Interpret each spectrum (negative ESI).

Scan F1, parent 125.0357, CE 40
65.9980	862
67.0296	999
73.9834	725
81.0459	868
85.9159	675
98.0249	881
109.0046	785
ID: Ion C5H5N2O2-, likely [M-H]- of C5H6N2O2; structure open. Confidence 0.98. Observed at 6.9 min.
Candidates for C5H6N2O2 [M-H]-, with the chance of each: 1-Imidazoleacetic acid, O=C(O)Cn1ccnc1 (35%); 5-methyl-1,3-diazabicyclo[3.1.0]hexane-2,4-dione, CC12CN1C(=O)NC2=O (4%); 1,2,4,6-tetrahydrofuro[3,4-c]pyrazol-3-one, O=c1[nH][nH]c2c1COC2 (3%); something else (58%)
Assigned peaks: 65.9980 C3NO- loss of C2H5NO; 67.0296 C3H3N2- loss of C2H2O2; 81.0459 C4H5N2- loss of CO2; 98.0249 C4H4NO2- loss of HCN; 109.0046 C4HN2O2- loss of CH4

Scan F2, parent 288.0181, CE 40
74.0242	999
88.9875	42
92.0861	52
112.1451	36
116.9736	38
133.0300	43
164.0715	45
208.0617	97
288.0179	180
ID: Ion C10H10NO7S-, likely [M-H]- of C10H11NO7S; structure open. Likely class: Carboxylic acids and derivatives. Confidence 0.99. Observed at 6.9 min.
Candidates for C10H11NO7S [M-H]-, with the chance of each: O=C(O)CNC(=O)Cc1ccc(OS(=O)(=O)O)cc1 (in silico) (17%); something else (83%)
Assigned peaks: 74.0242 C2H4NO2-; 88.9875 C2HO4-; 133.0300 C8H5O2-; 164.0715 C9H10NO2-; 208.0617 C10H10NO4- loss of SO3; 288.0179 C10H10NO7S- (precursor)

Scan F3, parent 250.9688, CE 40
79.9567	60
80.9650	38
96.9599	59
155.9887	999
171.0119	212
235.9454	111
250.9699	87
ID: Ion C7H7O6S2-, likely [M-H]- of C7H8O6S2; structure open. Likely class: Organic sulfuric acids and derivatives. Confidence 0.99. Observed at 6.8 min.
Assigned peaks: 96.9599 HO4S-; 155.9887 C6H4O3S-•; 171.0119 C7H7O3S- loss of SO3; 235.9454 C6H4O6S2-•; 250.9699 C7H7O6S2- (precursor)

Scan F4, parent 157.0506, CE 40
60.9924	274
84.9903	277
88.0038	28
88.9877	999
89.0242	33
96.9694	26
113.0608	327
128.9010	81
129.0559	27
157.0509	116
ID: Ion C7H9O4-, likely [M-H]- of C7H10O4; structure open. Confidence 0.93. Observed at 6.8 min.
Assigned peaks: 60.9924 CHO3- loss of C6H8O; 88.9877 C2HO4- loss of C5H8; 113.0608 C6H9O2- loss of CO2; 157.0509 C7H9O4- (precursor)

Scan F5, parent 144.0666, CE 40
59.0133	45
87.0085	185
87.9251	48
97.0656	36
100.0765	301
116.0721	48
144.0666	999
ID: Ion C6H10NO3-, likely [M-H]- of C6H11NO3; structure open. Confidence 0.84. Observed at 6.8 min.
Candidates for C6H11NO3 [M-H]-, with the chance of each: 4-amino-2-oxohexanoic acid, CCC(N)CC(=O)C(=O)O (22%); something else (78%)
Assigned peaks: 59.0133 C2H3O2- loss of C4H7NO; 87.0085 C3H3O3- loss of C3H7N; 100.0765 C5H10NO- loss of CO2; 116.0721 C5H10NO2- loss of CO; 144.0666 C6H10NO3- (precursor)

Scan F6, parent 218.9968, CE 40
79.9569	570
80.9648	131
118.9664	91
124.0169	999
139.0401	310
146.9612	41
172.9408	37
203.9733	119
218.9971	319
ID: Ion C7H7O6S-, likely [M-H]- of C7H8O6S; structure open. Likely class: Organic sulfuric acids and derivatives. Confidence 0.97. Observed at 6.8 min.
Candidates for C7H8O6S [M-H]-, with the chance of each: COc1cc(OS(=O)(=O)O)ccc1O (in silico) (13%); (4-hydroxy-2-methoxyphenyl) hydrogen sulfate, COc1cc(O)ccc1OS(=O)(=O)O (9%); 2-methylpyrogallol sulfate, COc1c(O)cccc1OS(=O)(=O)O (6%); something else (72%)
Assigned peaks: 80.9648 HO3S-; 124.0169 C6H4O3-•; 139.0401 C7H7O3- loss of SO3; 203.9733 C6H4O6S-•; 218.9971 C7H7O6S- (precursor)

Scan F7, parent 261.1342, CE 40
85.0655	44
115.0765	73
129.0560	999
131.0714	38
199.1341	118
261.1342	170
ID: Ion C12H21O6-, likely [M-H]- of C12H22O6; structure open. Likely class: Fatty Acyls. Confidence 0.99. Observed at 6.9 min.
Candidates for C12H22O6 [M-H]-, with the chance of each: 2,3-dihydroxy-2,3-bis(2-methylpropyl)butanedioic acid, CC(C)CC(O)(C(=O)O)C(O)(CC(C)C)C(=O)O (11%); 2,3-dibutyl-2,3-dihydroxybutanedioic acid, CCCCC(O)(C(=O)O)C(O)(CCCC)C(=O)O (11%); 2,3-di(butan-2-yl)-2,3-dihydroxybutanedioic acid, CCC(C)C(O)(C(=O)O)C(O)(C(=O)O)C(C)CC (4%); something else (74%)
Assigned peaks: 85.0655 C5H9O-; 115.0765 C6H11O2-; 129.0560 C6H9O3-; 199.1341 C11H19O3- loss of CH2O3; 261.1342 C12H21O6- (precursor)

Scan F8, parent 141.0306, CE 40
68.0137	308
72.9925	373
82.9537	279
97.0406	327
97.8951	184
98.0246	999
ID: Ion formula C5H5N2O3-; adduct and structure open. Confidence 1.00. Observed at 6.9 min.
Assigned peaks: 68.0137 C3H2NO- loss of C2H3NO2; 72.9925 C2HO3- loss of C3H4N2; 97.0406 C4H5N2O- loss of CO2; 98.0246 C4H4NO2- loss of HNCO

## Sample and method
Organism: Canis lupus familiaris
Acquired on: Thermo Q Exactive Orbitrap
Material: serum
This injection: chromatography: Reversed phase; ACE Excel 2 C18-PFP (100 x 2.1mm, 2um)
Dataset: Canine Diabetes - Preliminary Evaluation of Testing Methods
